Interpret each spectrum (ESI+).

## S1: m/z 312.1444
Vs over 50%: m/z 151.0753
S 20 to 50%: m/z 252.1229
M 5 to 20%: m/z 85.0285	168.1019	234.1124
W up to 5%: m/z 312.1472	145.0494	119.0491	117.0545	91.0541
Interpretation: Composition C15H22NO6+; not identified further. Class: Phenols. (p = 1.00). Eluted at 4.2 min.
Peaks: m/z 85.0285 C4H5O2+; m/z 151.0753 C9H11O2+; m/z 168.1019 C9H14NO2+; m/z 234.1124 C13H16NO3+ (loss of C2H6O3); m/z 252.1229 C13H18NO4+ (loss of C2H4O2); m/z 312.1472 precursor

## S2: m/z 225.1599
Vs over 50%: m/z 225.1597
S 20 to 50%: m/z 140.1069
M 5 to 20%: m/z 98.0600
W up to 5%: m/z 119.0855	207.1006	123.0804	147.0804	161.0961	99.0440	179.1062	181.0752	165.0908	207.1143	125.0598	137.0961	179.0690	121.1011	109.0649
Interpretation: C12H21N2O2+; most likely C12H20N2O2 as [M+H]+. No structure assigned. (p = 0.82). Eluted at 3.8 min.
Possible structures for C12H20N2O2 [M+H]+ (probability): 1-[4-(2-oxopyrrolidin-1-yl)butyl]pyrrolidin-2-one, O=C1CCCN1CCCCN1CCCC1=O, p=0.11; N-[4-[[(E)-but-2-enoyl]amino]butyl]but-2-enamide, CC=CC(=O)NCCCCNC(=O)C=CC, p=0.06; something else, p=0.83
Peaks: m/z 98.0600 C5H8NO+; m/z 99.0440 C5H7O2+; m/z 119.0855 C9H11+; m/z 123.0804 C8H11O+; m/z 140.1069 C8H14NO+ (loss of C4H7NO); m/z 147.0804 C10H11O+ (loss of C2H10N2O); m/z 161.0961 C11H13O+ (loss of CH8N2O); m/z 165.0908 C10H13O2+ (loss of C2H8N2); m/z 179.1062 C11H15O2+ (loss of CH6N2); m/z 225.1597 precursor

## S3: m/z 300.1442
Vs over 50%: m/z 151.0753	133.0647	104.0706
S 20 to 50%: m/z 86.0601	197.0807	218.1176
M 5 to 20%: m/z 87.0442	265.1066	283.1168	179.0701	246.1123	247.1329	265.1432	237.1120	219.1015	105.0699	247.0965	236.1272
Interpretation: Composition C14H22NO6+; not identified further. (p = 1.00). Eluted at 4.0 min.
Peaks: m/z 86.0601 C4H8NO+; m/z 87.0442 C4H7O2+; m/z 104.0706 C4H10NO2+; m/z 105.0699 C8H9+; m/z 133.0647 C9H9O+; m/z 151.0753 C9H11O2+; m/z 179.0701 C10H11O3+; m/z 197.0807 C10H13O4+; m/z 218.1176 C13H16NO2+ (loss of CH6O4); m/z 219.1015 C13H15O3+ (loss of CH7NO3); m/z 236.1272 C13H18NO3+ (loss of CH2O2 + H2O); m/z 237.1120 C13H17O4+ (loss of CH5NO2); m/z 246.1123 C14H16NO3+ (loss of 3 H2O); m/z 247.0965 C14H15O4+ (loss of 2 H2O + NH3); m/z 265.1066 C14H17O5+ (loss of H2O + NH3); m/z 283.1168 C14H19O6+ (loss of NH3)

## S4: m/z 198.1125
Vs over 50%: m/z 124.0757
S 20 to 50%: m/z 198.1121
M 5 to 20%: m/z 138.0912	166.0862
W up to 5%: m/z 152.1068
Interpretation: C10H16NO3+; most likely C10H15NO3 as [M+H]+. No structure assigned. (p = 0.73). Eluted at 5.0 min.
Peaks: m/z 124.0757 C7H10NO+ (loss of C3H6O2); m/z 138.0912 C8H12NO+ (loss of C2H4O2); m/z 152.1068 C9H14NO+ (loss of CH2O2); m/z 166.0862 C9H12NO2+ (loss of CH4O); m/z 198.1121 precursor

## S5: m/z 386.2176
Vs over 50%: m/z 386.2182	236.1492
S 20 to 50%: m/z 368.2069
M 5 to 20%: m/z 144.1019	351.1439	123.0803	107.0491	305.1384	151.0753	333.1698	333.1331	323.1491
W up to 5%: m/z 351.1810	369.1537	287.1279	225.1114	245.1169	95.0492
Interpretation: Level 4: C19H32NO7+. Eluted at 5.5 min.
Peaks: m/z 107.0491 C7H7O+; m/z 123.0803 C8H11O+; m/z 144.1019 C7H14NO2+; m/z 151.0753 C9H11O2+; m/z 236.1492 C10H22NO5+; m/z 287.1279 C17H19O4+ (loss of C2H13NO3); m/z 305.1384 C17H21O5+ (loss of C2H11NO2); m/z 323.1491 C17H23O6+ (loss of C2H9NO); m/z 333.1698 C19H25O5+ (loss of 2 H2O + NH3); m/z 351.1810 C19H27O6+ (loss of H2O + NH3); m/z 368.2069 C19H30NO6+ (loss of H2O); m/z 386.2182 precursor

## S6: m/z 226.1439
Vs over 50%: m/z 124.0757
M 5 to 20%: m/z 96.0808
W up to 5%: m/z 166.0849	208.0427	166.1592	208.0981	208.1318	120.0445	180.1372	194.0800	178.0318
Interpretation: Composition C12H20NO3+; not identified further. (p = 0.99). Eluted at 5.5 min.
Peaks: m/z 96.0808 C6H10N+; m/z 124.0757 C7H10NO+

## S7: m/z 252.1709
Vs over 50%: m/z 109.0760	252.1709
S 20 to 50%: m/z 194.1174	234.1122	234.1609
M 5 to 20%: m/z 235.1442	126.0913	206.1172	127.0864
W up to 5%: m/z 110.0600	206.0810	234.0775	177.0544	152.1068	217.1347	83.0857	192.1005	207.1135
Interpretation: Tentative composition C13H22N3O2+. This ion alone may not settle the call. (p = 0.58). Eluted at 3.9 min.
Peaks: m/z 109.0760 C6H9N2+; m/z 110.0600 C6H8NO+; m/z 126.0913 C7H12NO+; m/z 127.0864 C6H11N2O+; m/z 194.1174 C11H16NO2+ (loss of C2H6N2); m/z 206.1172 C12H16NO2+ (loss of CH6N2); m/z 234.1609 C13H20N3O+ (loss of H2O); m/z 235.1442 C13H19N2O2+ (loss of NH3); m/z 252.1709 precursor

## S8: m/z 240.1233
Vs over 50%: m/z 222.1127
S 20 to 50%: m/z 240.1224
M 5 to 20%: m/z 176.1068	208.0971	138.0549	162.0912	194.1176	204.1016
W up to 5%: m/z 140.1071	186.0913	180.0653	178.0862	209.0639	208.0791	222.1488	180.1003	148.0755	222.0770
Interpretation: C12H18NO4+; most likely C12H17NO4 as [M+H]+. No structure assigned. (p = 0.94). Eluted at 4.3 min.
Peaks: m/z 138.0549 C7H8NO2+; m/z 140.1071 C8H14NO+; m/z 162.0912 C10H12NO+ (loss of C2H6O3); m/z 176.1068 C11H14NO+ (loss of CH2O2 + H2O); m/z 194.1176 C11H16NO2+ (loss of CH2O2); m/z 204.1016 C12H14NO2+ (loss of 2 H2O); m/z 208.0971 C11H14NO3+ (loss of CH4O); m/z 222.1127 C12H16NO3+ (loss of H2O); m/z 240.1224 precursor

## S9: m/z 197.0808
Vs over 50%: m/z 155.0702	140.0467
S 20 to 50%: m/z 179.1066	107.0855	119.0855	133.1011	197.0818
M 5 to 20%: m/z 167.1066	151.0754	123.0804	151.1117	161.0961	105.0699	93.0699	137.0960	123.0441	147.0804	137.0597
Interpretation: C10H13O4+; most likely C10H12O4 as [M+H]+. No structure assigned. (p = 0.97). Eluted at 4.8 min.
Possible structures for C10H12O4 [M+H]+ (probability): 3',5'-Dimethoxy-4'-hydroxyacetophenone, COc1cc(C(C)=O)cc(OC)c1O, p=0.15; 1-(3-hydroxy-4,5-dimethoxyphenyl)ethanone, COc1cc(C(C)=O)cc(O)c1OC, p=0.04; something else, p=0.81
Peaks: m/z 93.0699 C7H9+; m/z 105.0699 C8H9+ (loss of C2H4O4); m/z 107.0855 C8H11+ (loss of C2H2O4); m/z 119.0855 C9H11+ (loss of CH2O4); m/z 123.0441 C7H7O2+ (loss of C3H6O2); m/z 123.0804 C8H11O+ (loss of C2H2O3); m/z 137.0597 C8H9O2+ (loss of C2H4O2); m/z 140.0467 C7H8O3+•; m/z 151.0754 C9H11O2+ (loss of CH2O2); m/z 155.0702 C8H11O3+ (loss of C2H2O); m/z 197.0818 precursor

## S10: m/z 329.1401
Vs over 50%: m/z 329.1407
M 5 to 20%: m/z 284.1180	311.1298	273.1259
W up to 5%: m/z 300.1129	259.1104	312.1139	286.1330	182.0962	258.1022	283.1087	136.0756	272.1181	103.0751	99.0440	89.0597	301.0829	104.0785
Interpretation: C20H17N4O+; most likely C20H16N4O as [M+H]+. No structure assigned. (p = 0.92). Eluted at 3.9 min.
Possible structures for C20H16N4O [M+H]+ (probability): O=C1NCCCc2[nH]c3c(ccc4cnc(-c5cccnc5)cc43)c21, p=0.06; O=C1NCCc2c(-c3[nH]c4cccc5c4c3CN5)[nH]c3cccc1c23 (in silico), p=0.05; Cn1ncc2c1CCc1c-2c2c(c3c1[nH]c1ccccc13)CNC2=O, p=0.04; something else, p=0.85
Peaks: m/z 136.0756 C8H10NO+; m/z 182.0962 C13H12N+; m/z 258.1022 C17H12N3+ (loss of C3H5NO); m/z 259.1104 C17H13N3+•; m/z 272.1181 C18H14N3+ (loss of C2H3NO); m/z 273.1259 C18H15N3+•; m/z 284.1180 C19H14N3+ (loss of CH3NO); m/z 286.1330 C19H16N3+ (loss of HNCO); m/z 300.1129 C19H14N3O+ (loss of CH3N); m/z 311.1298 C20H15N4+ (loss of H2O); m/z 312.1139 C20H14N3O+ (loss of NH3); m/z 329.1407 precursor

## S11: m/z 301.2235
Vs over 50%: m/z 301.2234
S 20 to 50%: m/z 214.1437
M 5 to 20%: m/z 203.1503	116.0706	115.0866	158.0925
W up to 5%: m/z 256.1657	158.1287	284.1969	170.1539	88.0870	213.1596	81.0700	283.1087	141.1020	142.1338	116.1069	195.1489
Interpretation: C14H29N4O3+; most likely C14H28N4O3 as [M+H]+. No structure assigned. Class: Carboxylic acids and derivatives. (p = 0.98). Eluted at 4.0 min.
Peaks: m/z 81.0700 C6H9+; m/z 88.0870 C3H10N3+; m/z 115.0866 C5H11N2O+; m/z 116.0706 C5H10NO2+; m/z 116.1069 C6H14NO+; m/z 141.1020 C7H13N2O+; m/z 142.1338 C7H16N3+; m/z 158.0925 C6H12N3O2+; m/z 158.1287 C7H16N3O+; m/z 170.1539 C10H20NO+; m/z 195.1489 C11H19N2O+; m/z 203.1503 C8H19N4O2+ (loss of C6H10O); m/z 213.1596 C11H21N2O2+ (loss of C3H8N2O); m/z 214.1437 C11H20NO3+ (loss of C3H9N3); m/z 256.1657 C12H22N3O3+ (loss of C2H7N); m/z 284.1969 C14H26N3O3+ (loss of NH3); m/z 301.2234 precursor

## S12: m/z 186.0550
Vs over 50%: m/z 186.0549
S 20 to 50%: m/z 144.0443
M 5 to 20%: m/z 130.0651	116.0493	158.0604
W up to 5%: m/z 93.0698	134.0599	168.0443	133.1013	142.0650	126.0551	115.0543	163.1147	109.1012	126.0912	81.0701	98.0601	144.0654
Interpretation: Composition C11H8NO2+; not identified further. (p = 0.99). Eluted at 6.0 min.
Peaks: m/z 115.0543 C9H7+ (loss of C2HNO2); m/z 116.0493 C8H6N+ (loss of C3H2O2); m/z 130.0651 C9H8N+ (loss of C2O2); m/z 142.0650 C10H8N+ (loss of CO2); m/z 144.0443 C9H6NO+ (loss of C2H2O); m/z 158.0604 C10H8NO+ (loss of CO); m/z 168.0443 C11H6NO+ (loss of H2O); m/z 186.0549 precursor

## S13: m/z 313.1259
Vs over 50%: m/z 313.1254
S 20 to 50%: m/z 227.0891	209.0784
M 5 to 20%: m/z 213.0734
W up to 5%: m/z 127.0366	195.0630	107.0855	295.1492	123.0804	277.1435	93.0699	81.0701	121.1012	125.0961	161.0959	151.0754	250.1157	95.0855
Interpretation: C13H22NaO7+; most likely C13H22O7 as [M+Na]+. No structure assigned. (p = 0.98). Eluted at 5.8 min.
Peaks: m/z 81.0701 C6H9+; m/z 93.0699 C7H9+; m/z 95.0855 C7H11+; m/z 107.0855 C8H11+; m/z 123.0804 C8H11O+; m/z 125.0961 C8H13O+; m/z 127.0366 C4H8NaO3+; m/z 151.0754 C9H11O2+; m/z 161.0959 C11H13O+; m/z 195.0630 C8H12NaO4+; m/z 209.0784 C9H14NaO4+; m/z 213.0734 C8H14NaO5+; m/z 227.0891 C9H16NaO5+ (loss of C4H6O2); m/z 313.1254 precursor

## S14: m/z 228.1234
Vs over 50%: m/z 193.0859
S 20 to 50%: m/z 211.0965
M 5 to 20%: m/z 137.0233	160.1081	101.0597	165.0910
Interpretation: Composition C11H18NO4+; not identified further. (p = 1.00). Eluted at 4.6 min.
Peaks: m/z 101.0597 C5H9O2+; m/z 165.0910 C10H13O2+ (loss of CH5NO2); m/z 193.0859 C11H13O3+ (loss of H2O + NH3); m/z 211.0965 C11H15O4+ (loss of NH3)

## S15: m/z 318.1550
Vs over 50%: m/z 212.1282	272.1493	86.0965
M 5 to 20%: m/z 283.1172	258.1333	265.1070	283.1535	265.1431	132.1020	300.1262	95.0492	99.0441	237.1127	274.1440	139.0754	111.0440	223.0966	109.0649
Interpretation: Composition C14H24NO7+; not identified further. Class: Carboxylic acids and derivatives. (p = 1.00). Eluted at 4.5 min.
Peaks: m/z 86.0965 C5H12N+; m/z 95.0492 C6H7O+; m/z 99.0441 C5H7O2+; m/z 109.0649 C7H9O+; m/z 111.0440 C6H7O2+; m/z 132.1020 C6H14NO2+; m/z 139.0754 C8H11O2+; m/z 212.1282 C11H18NO3+; m/z 223.0966 C12H15O4+ (loss of C2H9NO3); m/z 237.1127 C13H17O4+ (loss of CH7NO3); m/z 258.1333 C12H20NO5+ (loss of C2H4O2); m/z 265.1070 C14H17O5+ (loss of 2 H2O + NH3); m/z 272.1493 C13H22NO5+ (loss of CH2O2); m/z 283.1172 C14H19O6+ (loss of H2O + NH3)

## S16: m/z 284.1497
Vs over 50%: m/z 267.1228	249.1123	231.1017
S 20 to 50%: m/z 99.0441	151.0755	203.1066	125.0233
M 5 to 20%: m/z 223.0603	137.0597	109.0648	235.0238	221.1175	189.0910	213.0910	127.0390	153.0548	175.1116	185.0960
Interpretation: C14H22NO5+; most likely C14H18O5 as [M+NH4]+. No structure assigned. (p = 0.98). Eluted at 4.7 min.
Peaks: m/z 99.0441 C5H7O2+; m/z 109.0648 C7H9O+; m/z 125.0233 C6H5O3+; m/z 127.0390 C6H7O3+; m/z 137.0597 C8H9O2+; m/z 151.0755 C9H11O2+; m/z 153.0548 C8H9O3+; m/z 175.1116 C12H15O+; m/z 185.0960 C13H13O+ (loss of CH9NO4); m/z 189.0910 C12H13O2+ (loss of C2H9NO3); m/z 203.1066 C13H15O2+ (loss of CH7NO3); m/z 213.0910 C14H13O2+ (loss of H9NO3); m/z 221.1175 C13H17O3+ (loss of CH5NO2); m/z 231.1017 C14H15O3+ (loss of 2 H2O + NH3); m/z 249.1123 C14H17O4+ (loss of H2O + NH3); m/z 267.1228 C14H19O5+ (loss of NH3)

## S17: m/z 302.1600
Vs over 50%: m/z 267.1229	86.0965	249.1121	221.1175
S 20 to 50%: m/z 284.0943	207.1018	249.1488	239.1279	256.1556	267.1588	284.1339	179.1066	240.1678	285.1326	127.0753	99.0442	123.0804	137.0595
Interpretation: Composition C14H24NO6+; not identified further. (p = 0.99). Eluted at 4.9 min.
Peaks: m/z 99.0442 C5H7O2+; m/z 123.0804 C8H11O+; m/z 127.0753 C7H11O2+; m/z 137.0595 C8H9O2+; m/z 179.1066 C11H15O2+; m/z 207.1018 C12H15O3+ (loss of C2H9NO3); m/z 221.1175 C13H17O3+ (loss of CH7NO3); m/z 239.1279 C13H19O4+ (loss of CH5NO2); m/z 249.1121 C14H17O4+ (loss of 2 H2O + NH3); m/z 267.1229 C14H19O5+ (loss of H2O + NH3); m/z 285.1326 C14H21O6+ (loss of NH3)

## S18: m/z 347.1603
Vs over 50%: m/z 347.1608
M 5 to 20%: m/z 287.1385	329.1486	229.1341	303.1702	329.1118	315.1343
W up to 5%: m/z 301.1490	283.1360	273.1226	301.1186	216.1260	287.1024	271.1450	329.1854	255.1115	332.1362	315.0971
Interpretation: C18H23N2O5+; most likely C18H22N2O5 as [M+H]+. No structure assigned. (p = 0.82). Eluted at 4.2 min.
Peaks: m/z 216.1260 C13H16N2O+•; m/z 229.1341 C14H17N2O+; m/z 271.1450 C16H19N2O2+ (loss of C2H4O3); m/z 273.1226 C15H17N2O3+ (loss of C3H6O2); m/z 287.1024 C15H15N2O4+ (loss of C3H8O); m/z 287.1385 C16H19N2O3+ (loss of C2H4O2); m/z 301.1186 C16H17N2O4+ (loss of C2H6O); m/z 303.1702 C17H23N2O3+ (loss of CO2); m/z 315.1343 C17H19N2O4+ (loss of CH4O); m/z 329.1486 C18H21N2O4+ (loss of H2O); m/z 332.1362 C17H20N2O5+•; m/z 347.1608 precursor

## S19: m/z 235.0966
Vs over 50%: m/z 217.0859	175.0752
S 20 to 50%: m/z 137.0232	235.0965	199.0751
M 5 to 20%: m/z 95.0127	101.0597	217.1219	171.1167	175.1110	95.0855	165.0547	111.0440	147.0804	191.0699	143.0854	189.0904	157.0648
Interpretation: Composition C13H15O4+; not identified further. (p = 1.00). Eluted at 5.1 min.
Peaks: m/z 95.0127 C5H3O2+; m/z 95.0855 C7H11+; m/z 101.0597 C5H9O2+; m/z 111.0440 C6H7O2+; m/z 137.0232 C7H5O3+ (loss of C6H10O); m/z 143.0854 C11H11+ (loss of C2H4O4); m/z 147.0804 C10H11O+ (loss of C3H4O3); m/z 157.0648 C11H9O+ (loss of C2H6O3); m/z 165.0547 C9H9O3+ (loss of C4H6O); m/z 175.0752 C11H11O2+ (loss of C2H4O2); m/z 189.0904 C12H13O2+ (loss of CH2O2); m/z 191.0699 C11H11O3+ (loss of C2H4O); m/z 199.0751 C13H11O2+ (loss of 2 H2O); m/z 217.0859 C13H13O3+ (loss of H2O); m/z 235.0965 precursor

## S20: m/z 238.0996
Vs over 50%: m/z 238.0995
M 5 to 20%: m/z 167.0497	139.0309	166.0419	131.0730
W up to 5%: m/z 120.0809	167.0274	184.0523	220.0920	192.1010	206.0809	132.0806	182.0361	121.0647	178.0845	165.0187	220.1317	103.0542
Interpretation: Composition C13H17ClNO+; not identified further. (p = 0.99). Eluted at 4.7 min.
Peaks: m/z 103.0542 C8H7+; m/z 120.0809 C8H10N+; m/z 121.0647 C8H9O+; m/z 131.0730 C9H9N+•; m/z 132.0806 C9H10N+; m/z 139.0309 C8H8Cl+ (loss of C5H9NO); m/z 166.0419 C9H9ClN+ (loss of C4H8O); m/z 167.0497 C9H10ClN+•; m/z 182.0361 C9H9ClNO+ (loss of C4H8); m/z 184.0523 C9H11ClNO+ (loss of C4H6); m/z 238.0995 precursor

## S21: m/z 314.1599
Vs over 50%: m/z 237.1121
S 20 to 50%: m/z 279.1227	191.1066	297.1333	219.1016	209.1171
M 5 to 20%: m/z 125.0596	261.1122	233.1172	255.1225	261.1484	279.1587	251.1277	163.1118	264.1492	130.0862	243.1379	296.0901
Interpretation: C15H24NO6+; most likely C15H20O6 as [M+NH4]+. No structure assigned. (p = 0.99). Eluted at 5.0 min.
Peaks: m/z 125.0596 C7H9O2+; m/z 163.1118 C11H15O+; m/z 191.1066 C12H15O2+; m/z 209.1171 C12H17O3+; m/z 219.1016 C13H15O3+ (loss of C2H9NO3); m/z 233.1172 C14H17O3+ (loss of CH7NO3); m/z 237.1121 C13H17O4+ (loss of C2H7NO2); m/z 251.1277 C14H19O4+ (loss of CH5NO2); m/z 255.1225 C13H19O5+ (loss of C2H5NO); m/z 261.1122 C15H17O4+ (loss of 2 H2O + NH3); m/z 279.1227 C15H19O5+ (loss of H2O + NH3); m/z 297.1333 C15H21O6+ (loss of NH3)

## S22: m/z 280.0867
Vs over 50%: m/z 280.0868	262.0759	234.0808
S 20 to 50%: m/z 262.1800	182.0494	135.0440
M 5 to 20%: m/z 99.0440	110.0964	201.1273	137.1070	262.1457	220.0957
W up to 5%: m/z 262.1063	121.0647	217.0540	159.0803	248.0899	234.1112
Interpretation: C11H14N5O2S+; most likely C11H13N5O2S as [M+H]+. No structure assigned. Class: Imidazopyrimidines. (p = 0.92). Eluted at 5.0 min.
Possible structures for C11H13N5O2S [M+H]+ (probability): CSc1nc(NCC=C(C)C(=O)O)c2[nH]cnc2n1 (in silico), p=0.22; something else, p=0.78
Peaks: m/z 99.0440 C5H7O2+; m/z 110.0964 C7H12N+; m/z 121.0647 C8H9O+; m/z 135.0440 C8H7O2+; m/z 137.1070 C8H13N2+; m/z 182.0494 C6H8N5S+ (loss of C5H6O2); m/z 217.0540 C10H9N4S+ (loss of CH5NO2); m/z 234.0808 C10H12N5S+ (loss of CH2O2); m/z 262.0759 C11H12N5OS+ (loss of H2O); m/z 280.0868 precursor

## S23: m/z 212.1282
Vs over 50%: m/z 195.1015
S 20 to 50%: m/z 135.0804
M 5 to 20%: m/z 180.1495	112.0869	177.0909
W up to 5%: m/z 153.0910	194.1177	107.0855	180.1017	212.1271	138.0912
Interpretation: Composition C11H18NO3+; not identified further. (p = 0.99). Eluted at 5.0 min.
Peaks: m/z 135.0804 C9H11O+ (loss of C2H7NO2); m/z 177.0909 C11H13O2+ (loss of H2O + NH3); m/z 195.1015 C11H15O3+ (loss of NH3); m/z 212.1271 precursor

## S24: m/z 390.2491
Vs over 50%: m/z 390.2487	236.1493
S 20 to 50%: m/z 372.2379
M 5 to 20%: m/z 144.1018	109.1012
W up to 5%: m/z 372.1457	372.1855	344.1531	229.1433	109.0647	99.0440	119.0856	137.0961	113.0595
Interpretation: Tentative composition C19H36NO7+. (p = 0.59). Eluted at 4.8 min.
Peaks: m/z 109.1012 C8H13+; m/z 144.1018 C7H14NO2+; m/z 236.1493 C10H22NO5+; m/z 372.2379 C19H34NO6+ (loss of H2O); m/z 390.2487 precursor

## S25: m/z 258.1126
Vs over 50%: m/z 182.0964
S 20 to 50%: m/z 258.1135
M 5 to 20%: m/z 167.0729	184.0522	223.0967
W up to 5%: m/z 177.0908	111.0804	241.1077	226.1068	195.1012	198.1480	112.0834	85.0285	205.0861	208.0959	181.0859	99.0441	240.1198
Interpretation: C15H16NO3+; most likely C15H15NO3 as [M+H]+. No structure assigned. (p = 0.80). Eluted at 4.2 min.
Possible structures for C15H15NO3 [M+H]+ (probability): 2-(1-phenyl-1-pyridin-2-ylethoxy)acetic acid, CC(OCC(=O)O)(c1ccccc1)c1ccccn1, p=0.13; something else, p=0.87
Peaks: m/z 167.0729 C12H9N+•; m/z 177.0908 C11H13O2+ (loss of C4H3NO); m/z 182.0964 C13H12N+ (loss of C2H4O3); m/z 258.1135 precursor

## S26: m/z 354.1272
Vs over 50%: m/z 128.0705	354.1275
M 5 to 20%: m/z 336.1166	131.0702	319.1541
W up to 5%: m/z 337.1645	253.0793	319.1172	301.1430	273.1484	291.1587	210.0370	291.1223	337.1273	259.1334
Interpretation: C19H20N3O2S+; most likely C19H19N3O2S as [M+H]+. No structure assigned. Class: Benzothiazepines. (p = 0.90). Eluted at 5.6 min.
Possible structures for C19H19N3O2S [M+H]+ (probability): O=C(O)CN1CCN(C2=Nc3ccccc3Sc3ccccc32)CC1 (in silico), p=0.19; something else, p=0.81
Peaks: m/z 128.0705 C6H10NO2+; m/z 253.0793 C15H13N2S+; m/z 336.1166 C19H18N3OS+ (loss of H2O); m/z 354.1275 precursor

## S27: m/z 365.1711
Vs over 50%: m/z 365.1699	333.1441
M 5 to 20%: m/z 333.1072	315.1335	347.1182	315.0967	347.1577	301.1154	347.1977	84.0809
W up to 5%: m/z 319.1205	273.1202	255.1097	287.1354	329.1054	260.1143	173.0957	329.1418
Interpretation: Composition C18H25N2O6+; not identified further. (p = 0.91). Eluted at 3.9 min.
Peaks: m/z 84.0809 C5H10N+; m/z 315.1335 C17H19N2O4+ (loss of CH6O2); m/z 333.1441 C17H21N2O5+ (loss of CH4O); m/z 365.1699 precursor

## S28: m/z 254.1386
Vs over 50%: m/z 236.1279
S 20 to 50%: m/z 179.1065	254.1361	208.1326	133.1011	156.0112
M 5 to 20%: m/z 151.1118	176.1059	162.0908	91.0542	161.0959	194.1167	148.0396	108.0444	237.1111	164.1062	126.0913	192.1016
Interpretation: Composition C13H20NO4+; not identified further. (p = 0.99). Eluted at 5.3 min.
Peaks: m/z 91.0542 C7H7+; m/z 108.0444 C6H6NO+; m/z 126.0913 C7H12NO+; m/z 133.1011 C10H13+; m/z 151.1118 C10H15O+; m/z 161.0959 C11H13O+ (loss of C2H7NO3); m/z 162.0908 C10H12NO+ (loss of C3H8O3); m/z 164.1062 C10H14NO+ (loss of C3H6O3); m/z 179.1065 C11H15O2+ (loss of C2H5NO2); m/z 192.1016 C11H14NO2+ (loss of C2H6O2); m/z 194.1167 C11H16NO2+ (loss of C2H4O2); m/z 208.1326 C12H18NO2+ (loss of CH2O2); m/z 236.1279 C13H18NO3+ (loss of H2O); m/z 237.1111 C13H17O4+ (loss of NH3); m/z 254.1361 precursor

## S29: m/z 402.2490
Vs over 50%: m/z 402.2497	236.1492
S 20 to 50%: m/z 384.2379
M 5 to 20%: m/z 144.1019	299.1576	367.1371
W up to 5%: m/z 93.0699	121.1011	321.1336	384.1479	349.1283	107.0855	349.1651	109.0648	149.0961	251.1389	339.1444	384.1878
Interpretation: Tentative composition C20H36NO7+. This ion alone may not settle the call. (p = 0.84). Eluted at 5.2 min.
Peaks: m/z 93.0699 C7H9+; m/z 107.0855 C8H11+; m/z 144.1019 C7H14NO2+; m/z 236.1492 C10H22NO5+; m/z 384.2379 C20H34NO6+ (loss of H2O); m/z 402.2497 precursor

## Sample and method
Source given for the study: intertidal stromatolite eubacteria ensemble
Instrument: Q Exactive
Study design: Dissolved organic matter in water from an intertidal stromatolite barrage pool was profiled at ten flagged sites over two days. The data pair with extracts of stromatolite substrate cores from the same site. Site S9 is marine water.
Sample: method: C18 reverse phase, positive ESI, Q Exactive; setting: stromatolite barrage pool; site: S2; material: pool water (dissolved organic matter)
Study: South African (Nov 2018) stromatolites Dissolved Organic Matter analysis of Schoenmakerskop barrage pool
